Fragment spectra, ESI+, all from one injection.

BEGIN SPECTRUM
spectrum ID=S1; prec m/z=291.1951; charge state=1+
(57.0343 13) C3H5O+
(79.0548 13) C6H7+
(81.0704 12) C6H9+
(91.0546 16) C7H7+
(105.0702 14) C8H9+
(109.0651 14) C7H9O+
(123.0441 22)
(135.0804 13) C9H11O+
(139.0389 30)
(291.1952 100) C18H27O3+ (precursor)
END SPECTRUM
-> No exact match. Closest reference: FA 18:3;O2 ([M+H-H2O]+ 293.2111), shifted by -2.0157 (-H2). That gives C18H27O3+. The formula is firmer than the structure. Collision energy 27.5.

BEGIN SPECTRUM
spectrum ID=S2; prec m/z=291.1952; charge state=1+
(67.0550 75) C5H7+
(79.0549 65) C6H7+
(81.0705 67) C6H9+
(91.0547 63) C7H7+
(95.0496 100) C6H7O+
(109.0651 91) C7H9O+
(123.0441 62)
(135.0804 90) C9H11O+
(139.0390 100)
(291.1952 82) C18H27O3+ (precursor)
END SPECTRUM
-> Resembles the [M+H-H2O]+ spectrum of FA 18:3;O2 (m/z 293.2111); the precursor differs by -H2. That gives C18H27O3+. The formula is firmer than the structure. Collision energy 27.5.

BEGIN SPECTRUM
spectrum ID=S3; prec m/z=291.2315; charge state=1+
(67.0550 37) C5H7+
(79.0549 81) C6H7+
(81.0705 57) C6H9+
(93.0703 100) C7H9+
(95.0860 37) C7H11+
(107.0858 64) C8H11+
(121.1014 54) C9H13+
(135.1168 67) C10H15+
(149.1324 46) C11H17+
(291.2317 76) C19H31O2+ (precursor)
END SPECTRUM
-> Ion formula C19H31O2+; adduct and structure open. Estimated probability 1.00. Collision energy 27.5.

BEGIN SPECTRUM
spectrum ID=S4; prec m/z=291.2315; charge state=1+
(67.0550 37) C5H7+
(79.0549 66) C6H7+
(81.0705 45) C6H9+
(93.0704 100) C7H9+
(95.0860 32) C7H11+
(107.0858 51) C8H11+
(121.1013 42) C9H13+
(135.1168 47) C10H15+
(149.1324 29) C11H17+
(291.2316 45) C19H31O2+ (precursor)
END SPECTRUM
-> Ion formula C19H31O2+; adduct and structure open. Estimated probability 1.00. Collision energy 27.5.

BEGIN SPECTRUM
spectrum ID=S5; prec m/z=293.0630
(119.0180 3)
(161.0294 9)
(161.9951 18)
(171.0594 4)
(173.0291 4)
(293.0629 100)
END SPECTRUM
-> Not annotated. Collision energy 27.5.

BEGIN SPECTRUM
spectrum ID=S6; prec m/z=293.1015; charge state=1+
(146.0361 7) C9H6O2+•
(147.0440 3) C9H7O2+
(161.0231 3) C9H5O3+
(175.0393 3) C10H7O3+
(176.0470 8) C10H8O3+•
(177.0544 2) C10H9O3+
(205.0495 2) C11H9O4+
(221.0443 28) C11H9O5+
(275.0902 4)
(293.1016 100) C15H17O6+ (precursor)
END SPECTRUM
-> C15H17O6+; most likely C15H16O6 as [M+H]+. No structure assigned. Estimated probability 0.90. Collision energy 27.5.

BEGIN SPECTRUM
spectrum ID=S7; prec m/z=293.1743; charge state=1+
(81.0705 17) C6H9+
(93.0703 20) C7H9+
(105.0702 26) C8H9+
(107.0858 25) C8H11+
(119.0857 20) C9H11+
(131.0855 18) C10H11+
(145.1011 34) C11H13+
(187.1481 26) C14H19+
(275.2003 18)
(293.1746 100) C17H25O4+ (precursor)
END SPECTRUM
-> Ion formula C17H25O4+; adduct and structure open. Estimated probability 1.00. Collision energy 27.5.

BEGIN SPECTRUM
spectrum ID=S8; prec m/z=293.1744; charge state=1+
(81.0705 37) C6H9+
(95.0860 19) C7H11+
(105.0703 14) C8H9+
(107.0858 35) C8H11+
(131.0855 44) C10H11+
(145.1011 20) C11H13+
(159.0804 39) C11H11O+
(187.1116 17) C13H15O+
(187.1479 16) C14H19+
(215.1429 100) C15H19O+
END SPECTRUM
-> Ion formula C17H25O4+; adduct and structure open. Estimated probability 1.00. Collision energy 27.5.

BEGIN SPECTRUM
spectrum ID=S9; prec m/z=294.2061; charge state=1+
(57.0706 1)
(67.0548 1)
(79.0549 1)
(81.0705 2)
(94.0418 2)
(122.0363 7)
(137.0596 100) C8H9O2+
(138.0630 1)
(141.1273 2)
(158.1544 1)
END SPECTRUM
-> Ion formula C17H28NO3+; adduct and structure open. Estimated probability 1.00. Collision energy 27.5.

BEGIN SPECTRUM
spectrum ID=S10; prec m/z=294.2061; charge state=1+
(67.0550 1)
(79.0549 1)
(81.0705 3)
(94.0418 3)
(122.0363 8)
(123.1167 1)
(137.0596 100) C8H9O2+
(138.0633 2)
(158.1539 1)
(170.1537 2)
END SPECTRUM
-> Ion formula C17H28NO3+; adduct and structure open. Likely class: Phenols. Estimated probability 1.00. Collision energy 27.5.

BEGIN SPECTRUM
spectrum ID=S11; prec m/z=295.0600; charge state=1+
(91.0547 3)
(95.0860 2)
(119.0493 7)
(121.0286 3) C7H5O2+
(145.0283 2) C9H5O2+
(149.0233 3) C8H5O3+
(167.0340 4)
(177.0182 12) C9H5O4+
(267.0652 5) C16H11O4+
(295.0599 100) C17H11O5+ (precursor)
END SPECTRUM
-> Ion formula C17H11O5+; adduct and structure open. Likely class: Flavonoids. Estimated probability 0.99. Collision energy 27.5.

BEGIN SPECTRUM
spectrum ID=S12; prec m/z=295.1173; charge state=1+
(67.0549 18) C5H7+
(85.0653 12) C5H9O+
(149.0595 8) C9H9O2+
(161.0597 8) C10H9O2+
(165.0546 9) C9H9O3+
(177.0545 91) C10H9O3+
(189.0542 10) C11H9O3+
(223.0598 10) C11H11O5+
(249.1119 100) C14H17O4+
(277.1069 25) C15H17O5+
END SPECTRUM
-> C15H19O6+; most likely C15H18O6 as [M+H]+. No structure assigned. Estimated probability 0.92. Collision energy 27.5.

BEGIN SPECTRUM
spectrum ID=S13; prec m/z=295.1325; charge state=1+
(105.0703 22) C8H9+
(107.0495 30) C7H7O+
(133.0649 43) C9H9O+
(137.0597 33) C8H9O2+
(145.0648 31) C10H9O+
(175.0754 51) C11H11O2+
(207.0803 27) C15H11O+
(253.0857 54) C16H13O3+
(267.1014 100) C17H15O3+
(295.1339 51) C19H19O3+ (precursor)
END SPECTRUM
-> Ion formula C19H19O3+; adduct and structure open. Estimated probability 0.91. Collision energy 27.5.

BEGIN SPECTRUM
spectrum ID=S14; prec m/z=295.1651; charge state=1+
(86.0969 5) C5H12N+
(91.0547 24) C7H7+
(119.0493 17) C8H7O+
(121.0650 2)
(132.1019 2)
(136.0757 100) C8H10NO+
(161.1071 2)
(249.1596 1)
(278.1381 1)
(295.1647 6) C15H23N2O4+ (precursor)
END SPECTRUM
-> [M+H]+ of C15H22N2O4: H-Tyr-Leu-OH, CC(C)CC(NC(=O)C(N)Cc1ccc(O)cc1)C(=O)O, or an isomer much like it. Estimated probability 0.95. Collision energy 27.5.
Possible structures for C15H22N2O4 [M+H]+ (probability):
H-Tyr-Leu-OH, CC(C)CC(NC(=O)C(N)Cc1ccc(O)cc1)C(=O)O, p=40%
H-Tyr-Ile-OH, CCC(C)C(NC(=O)C(N)Cc1ccc(O)cc1)C(=O)O, p=9%
other, p=51%

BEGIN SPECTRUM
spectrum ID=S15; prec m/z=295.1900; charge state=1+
(67.0550 40) C5H7+
(81.0704 68) C6H9+
(93.0703 40) C7H9+
(95.0859 48) C7H11+
(105.0702 53) C8H9+
(107.0857 40) C8H11+
(119.0857 46) C9H11+
(159.1167 94) C12H15+
(217.1584 100) C15H21O+
(235.1691 35) C15H23O2+
END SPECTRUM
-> Ion formula C17H27O4+; adduct and structure open. Estimated probability 1.00. Collision energy 27.5.

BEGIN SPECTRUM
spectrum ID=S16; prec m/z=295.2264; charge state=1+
(55.0187 58) C3H3O+
(55.0550 82) C4H7+
(67.0549 84) C5H7+
(79.0548 66) C6H7+
(81.0705 100) C6H9+
(93.0703 92) C7H9+
(95.0860 55) C7H11+
(111.0807 68) C7H11O+
(277.2161 97) C18H29O2+
(295.2266 67) C18H31O3+ (precursor)
END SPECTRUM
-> Ion formula C18H31O3+; adduct and structure open. Estimated probability 1.00. Collision energy 27.5.

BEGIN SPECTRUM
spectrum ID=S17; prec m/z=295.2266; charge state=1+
(55.0551 50) C4H7+
(67.0550 100) C5H7+
(71.0862 46) C5H11+
(79.0549 49) C6H7+
(81.0705 59) C6H9+
(93.0704 55) C7H9+
(99.0809 39) C6H11O+
(107.0858 37) C8H11+
(151.1115 45) C10H15O+
(277.2160 86) C18H29O2+
END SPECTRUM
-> Ion formula C18H31O3+; adduct and structure open. Estimated probability 1.00. Collision energy 27.5.

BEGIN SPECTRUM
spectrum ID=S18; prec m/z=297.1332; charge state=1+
(105.0703 10) C8H9+
(133.0648 9) C9H9O+
(161.0599 8) C10H9O2+
(177.0551 9) C10H9O3+
(193.0862 8) C11H13O3+
(194.0573 15) C10H10O4+•
(209.0807 100) C11H13O4+
(221.0807 43) C12H13O4+
(261.1118 24) C15H17O4+
(297.1331 50) C15H21O6+ (precursor)
END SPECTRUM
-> C15H21O6+; most likely C15H20O6 as [M+H]+. No structure assigned. Estimated probability 0.85. Collision energy 27.5.
Possible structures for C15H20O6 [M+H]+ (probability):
COc1cc(OC)c2c(c1C(C)=O)OC(C)(C)C(O)C2O, p=6%
COc1cc2c(c(OC)c1C(C)=O)C(O)C(O)C(C)(C)O2, p=5%
COc1cc2c(c(OC)c1C(C)=O)CC(C(C)(O)CO)O2 (in silico), p=5%
other, p=84%

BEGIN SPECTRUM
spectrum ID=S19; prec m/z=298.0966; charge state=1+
(61.0115 5) C2H5S+
(75.0270 3) C3H7S+
(97.0288 1) C5H5O2+
(136.0617 100) C5H6N5+ protonated adenine
(145.0318 1) C6H9O2S+
(163.0432 1) C6H11O3S+ (*C1OC(CSC)C(O)C1O)
(298.0968 3) C11H16N5O3S+ (precursor)
END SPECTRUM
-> C11H15N5O3S, seen as [M+H]+. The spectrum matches 5'-methylthioadenosine, CSCC1OC(n2cnc3c(N)ncnc32)C(O)C1O (MSI level 2). Collision energy 27.5.

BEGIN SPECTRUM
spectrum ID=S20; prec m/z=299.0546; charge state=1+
(55.0187 4) C3H3O+
(68.9977 2) C3HO2+
(79.0183 1)
(81.0340 1)
(135.0439 2) C8H7O2+
(137.0232 9) C7H5O3+
(141.0180 8) C6H5O4+
(165.0181 40) C8H5O4+
(183.0285 24) C8H7O5+
(299.0544 100) C16H11O6+ (precursor)
END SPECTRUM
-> Ion formula probably C16H11O6+. Estimated probability 0.67. Collision energy 27.5.

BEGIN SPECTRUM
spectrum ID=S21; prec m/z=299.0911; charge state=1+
(55.0186 5) C3H3O+
(83.0133 14) C4H3O2+
(95.0496 5) C6H7O+
(141.0181 8) C6H5O4+
(151.0388 10) C8H7O3+
(155.0338 5) C7H7O4+
(179.0337 100) C9H7O4+
(197.0443 96) C9H9O5+
(205.0493 5) C11H9O4+
(299.0909 25) C17H15O5+ (precursor)
END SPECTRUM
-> Ion formula probably C17H15O5+. Estimated probability 0.51. Collision energy 27.5.

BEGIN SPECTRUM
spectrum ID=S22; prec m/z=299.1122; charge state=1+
(137.0233 47) C7H5O3+
(149.0233 11) C8H5O3+
(163.0388 13) C9H7O3+
(181.0495 39) C9H9O4+
(191.0702 12) C11H11O3+
(209.0443 100) C10H9O5+
(253.1066 12) C13H17O5+
(263.0913 26) C14H15O5+
(281.1017 60) C14H17O6+
(299.1128 17) C14H19O7+ (precursor)
END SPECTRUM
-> C14H19O7+; most likely C14H18O7 as [M+H]+. No structure assigned. Estimated probability 0.95. Collision energy 27.5.

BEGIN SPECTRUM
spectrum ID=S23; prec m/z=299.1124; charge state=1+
(137.0232 11) C7H5O3+
(149.0232 15) C8H5O3+
(181.0494 48) C9H9O4+
(194.0209 11) C9H6O5+•
(209.0443 100) C10H9O5+
(235.0966 10) C13H15O4+
(253.1074 13) C13H17O5+
(263.0914 23) C14H15O5+
(281.1018 54) C14H17O6+
(299.1132 17) C14H19O7+ (precursor)
END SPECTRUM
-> C14H19O7+; most likely C14H18O7 as [M+H]+. No structure assigned. Estimated probability 0.95. Collision energy 27.5.

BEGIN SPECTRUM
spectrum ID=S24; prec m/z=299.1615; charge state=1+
(55.0550 3) C4H7+
(67.0549 3) C5H7+
(81.0703 5) C6H9+
(95.0861 2) C7H11+
(105.0701 2) C8H9+
(107.0855 2) C8H11+
(109.1011 2) C8H13+
(133.1010 2) C10H13+
(281.2663 3)
(299.1615 100) C17H24NaO3+ (precursor)
END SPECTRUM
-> C17H24NaO3+; most likely C17H24O3 as [M+Na]+. No structure assigned. Estimated probability 0.97. Collision energy 27.5.
Possible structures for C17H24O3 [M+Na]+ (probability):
C=C1C(O)CCC2(C)CC3OC(=O)C4(CC4C)C3CC12, p=6%
C=C1CCCC2(C)CC3OC(=O)C4(CC4C)C3CC12O, p=4%
C=C1CCC=C(C)C(=O)C(OC(C)=O)C2C1CC2(C)C, p=4%
other, p=86%

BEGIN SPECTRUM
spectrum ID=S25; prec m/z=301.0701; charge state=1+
(55.0186 9) C3H3O+
(107.0493 18) C7H7O+
(139.0388 47) C7H7O3+
(141.0180 15) C6H5O4+
(165.0181 64) C8H5O4+
(179.0336 15) C9H7O4+
(183.0286 100) C8H7O5+
(195.0284 7) C9H7O5+
(255.0650 7) C15H11O4+
(301.0707 14) C16H13O6+ (precursor)
END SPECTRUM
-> Ion formula C16H13O6+; adduct and structure open. Estimated probability 1.00. Collision energy 27.5.

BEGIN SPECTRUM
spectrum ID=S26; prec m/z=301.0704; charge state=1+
(67.0185 1) C4H3O+
(135.0439 4) C8H7O2+
(137.0234 2) C7H5O3+
(161.0231 1) C9H5O3+
(165.0182 2) C8H5O4+
(167.0339 10) C8H7O4+
(255.0647 1) C15H11O4+
(283.0595 1) C16H11O5+
(299.0550 2)
(301.0703 100) C16H13O6+ (precursor)
END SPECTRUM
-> Ion formula C16H13O6+; adduct and structure open. Likely class: Flavonoids. Estimated probability 1.00. Collision energy 27.5.

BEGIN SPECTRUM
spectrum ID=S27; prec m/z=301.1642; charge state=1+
(67.0550 100) C5H7+
(79.0549 89) C6H7+
(81.0705 71) C6H9+
(91.0547 56) C7H7+
(93.0703 89) C7H9+
(107.0858 50) C8H11+
(121.1014 78) C9H13+
(145.1011 56) C11H13+
(163.1117 65) C11H15O+
(301.1642 82) C15H25O6+ (precursor)
END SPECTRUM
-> Ion formula C15H25O6+; adduct and structure open. Estimated probability 0.93. Collision energy 27.5.

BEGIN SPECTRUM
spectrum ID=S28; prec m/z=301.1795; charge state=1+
(67.0550 8) C5H7+
(81.0704 22) C6H9+
(95.0860 21) C7H11+
(105.0703 8) C8H9+
(123.1170 32) C9H15+
(131.0491 18) C9H7O+
(159.0441 24) C10H7O2+
(177.0545 100) C10H9O3+
(283.1692 66) C19H23O2+
(301.1805 36) C19H25O3+ (precursor)
END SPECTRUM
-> Ion formula C19H25O3+; adduct and structure open. Estimated probability 1.00. Collision energy 27.5.

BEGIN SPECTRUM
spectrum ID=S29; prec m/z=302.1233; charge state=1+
(70.0659 100) C4H8N+
(72.0815 6) C4H10N+
(81.0341 4)
(86.0970 5) C5H12N+
(109.0286 5) C6H5O2+
(112.0759 72) C6H10NO+
(127.0389 5) C6H7O3+
(140.0705 19) C7H10NO2+
(143.1174 4)
(158.0812 8) C7H12NO3+
END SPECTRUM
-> Ion formula C13H20NO7+; adduct and structure open. Estimated probability 1.00. Collision energy 27.5.

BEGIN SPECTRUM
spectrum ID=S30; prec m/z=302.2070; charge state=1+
(69.0706 5) C5H9+
(70.0658 9) C4H8N+
(75.0560 7) C2H7N2O+
(86.0970 100) C5H12N+
(112.0760 6) C6H10NO+
(132.1018 11) C6H14NO2+
(137.0234 4)
(143.1178 53) C7H15N2O+
(171.1127 15) C8H15N2O2+
(189.1236 6) C8H17N2O3+
END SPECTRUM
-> C14H28N3O4+; most likely C14H27N3O4 as [M+H]+. No structure assigned. Estimated probability 0.96. Collision energy 27.5.
Possible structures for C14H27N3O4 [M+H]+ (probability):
Gly-Ile-Ile, CCC(C)C(NC(=O)C(NC(=O)CN)C(C)CC)C(=O)O, p=17%
Gly-Leu-Ile, CCC(C)C(NC(=O)C(CC(C)C)NC(=O)CN)C(=O)O, p=5%
Gly-Ile-Leu, CCC(C)C(NC(=O)CN)C(=O)NC(CC(C)C)C(=O)O, p=4%
other, p=74%

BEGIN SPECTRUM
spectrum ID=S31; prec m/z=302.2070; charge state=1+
(69.0706 5) C5H9+
(70.0658 9) C4H8N+
(75.0560 7) C2H7N2O+
(86.0970 100) C5H12N+
(112.0760 6) C6H10NO+
(132.1018 11) C6H14NO2+
(137.0234 4)
(143.1178 53) C7H15N2O+
(171.1127 15) C8H15N2O2+
(189.1236 6) C8H17N2O3+
END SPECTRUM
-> C14H28N3O4+; most likely C14H27N3O4 as [M+H]+. No structure assigned. Estimated probability 0.96. Collision energy 27.5.
Possible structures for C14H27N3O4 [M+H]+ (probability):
Gly-Ile-Ile, CCC(C)C(NC(=O)C(NC(=O)CN)C(C)CC)C(=O)O, p=17%
Gly-Leu-Ile, CCC(C)C(NC(=O)C(CC(C)C)NC(=O)CN)C(=O)O, p=5%
Gly-Ile-Leu, CCC(C)C(NC(=O)CN)C(=O)NC(CC(C)C)C(=O)O, p=4%
other, p=74%

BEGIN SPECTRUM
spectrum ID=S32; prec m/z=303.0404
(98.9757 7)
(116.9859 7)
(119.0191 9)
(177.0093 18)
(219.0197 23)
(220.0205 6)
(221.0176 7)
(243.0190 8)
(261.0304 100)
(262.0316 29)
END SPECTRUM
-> Unassigned. Collision energy 27.5.

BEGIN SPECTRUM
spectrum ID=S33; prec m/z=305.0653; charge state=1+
(123.0442 33) C7H7O2+
(127.0391 20) C6H7O3+
(149.0233 70) C8H5O3+
(153.0182 32) C7H5O4+
(179.0701 18)
(213.0546 18) C13H9O3+
(231.0651 61) C13H11O4+
(241.0491 15) C14H9O4+
(259.0600 100) C14H11O5+
(287.0550 33) C15H11O6+
END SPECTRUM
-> C15H13O7+; most likely C15H12O7 as [M+H]+. No structure assigned. Estimated probability 0.99. Collision energy 27.5.
Possible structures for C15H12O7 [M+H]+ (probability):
Taxifolin, O=C1c2c(O)cc(O)cc2OC(c2ccc(O)c(O)c2)C1O, p=8%
2-(2,6-dihydroxyphenyl)-4,5,7-trihydroxy-4H-chromen-3-one, O=C1C(O)c2c(O)cc(O)cc2OC1c1c(O)cccc1O, p=5%
2-(3,5-dihydroxyphenyl)-4,5,7-trihydroxy-4H-chromen-3-one, O=C1C(O)c2c(O)cc(O)cc2OC1c1cc(O)cc(O)c1, p=4%
other, p=83%

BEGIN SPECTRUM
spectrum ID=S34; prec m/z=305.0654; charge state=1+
(123.0441 12) C7H7O2+
(133.0284 10) C8H5O2+
(139.0389 100) C7H7O3+
(151.0389 10) C8H7O3+
(155.0339 6)
(179.0339 16) C9H7O4+
(179.0700 8)
(203.0340 6)
(287.0551 6) C15H11O6+
(305.0639 13) C15H13O7+ (precursor)
END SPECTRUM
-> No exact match. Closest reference: teadenol A, C=C1C=C(C(=O)O)OC2Cc3c(O)cc(O)cc3OC12 ([M+H]+ 277.0707), shifted by +27.9949 (+CO). That gives C15H12O7 ([M+H]+). The scaffold is a hypothesis. Collision energy 27.5.

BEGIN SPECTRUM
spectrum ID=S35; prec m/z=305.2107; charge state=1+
(67.0549 66) C5H7+
(79.0549 38) C6H7+
(81.0705 51) C6H9+
(91.0547 48) C7H7+
(93.0703 32) C7H9+
(95.0496 100) C6H7O+
(105.0702 26) C8H9+
(109.0651 56) C7H9O+
(135.0804 34) C9H11O+
(273.1848 33) C18H25O2+
END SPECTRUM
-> Ion formula C19H29O3+; adduct and structure open. Estimated probability 1.00. Collision energy 27.5.

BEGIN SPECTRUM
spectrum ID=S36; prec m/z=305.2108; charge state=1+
(67.0549 59) C5H7+
(79.0549 84) C6H7+
(81.0705 96) C6H9+
(91.0548 100) C7H7+
(93.0704 85) C7H9+
(105.0702 89) C8H9+
(131.0856 92) C10H11+
(137.0596 69) C8H9O2+
(143.0853 81) C11H11+
(145.1012 90) C11H13+
END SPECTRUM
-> Ion formula C19H29O3+; adduct and structure open. Estimated probability 1.00. Collision energy 27.5.

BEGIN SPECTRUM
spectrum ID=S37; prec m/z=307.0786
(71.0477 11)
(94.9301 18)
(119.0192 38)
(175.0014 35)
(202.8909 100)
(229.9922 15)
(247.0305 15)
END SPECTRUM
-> No annotation. Collision energy 27.5.

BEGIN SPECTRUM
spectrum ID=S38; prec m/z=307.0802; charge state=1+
(95.0495 2) C6H7O+
(119.0187 5)
(135.0438 3) C8H7O2+
(139.0388 100) C7H7O3+
(151.0388 4) C8H7O3+
(163.0388 12) C9H7O3+
(177.0543 4) C10H9O3+
(181.0494 5) C9H9O4+ (*C1Oc2cc(O)cc(O)c2CC1O)
(195.0654 2) C10H11O4+
(307.0788 2) C15H15O7+ (precursor)
END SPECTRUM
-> [M+H]+, C15H14O7, Oc1cc(O)c2c(c1)OC(c1cc(O)c(O)c(O)c1)C(O)C2, Epigallocatechin [level 2]. Collision energy 27.5.

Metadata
Study organism: Cyperus rotundus
MS platform: Q Exactive
Project: Reference metabolome of Cyperus rotundus, several tissues, redundant spectra removed
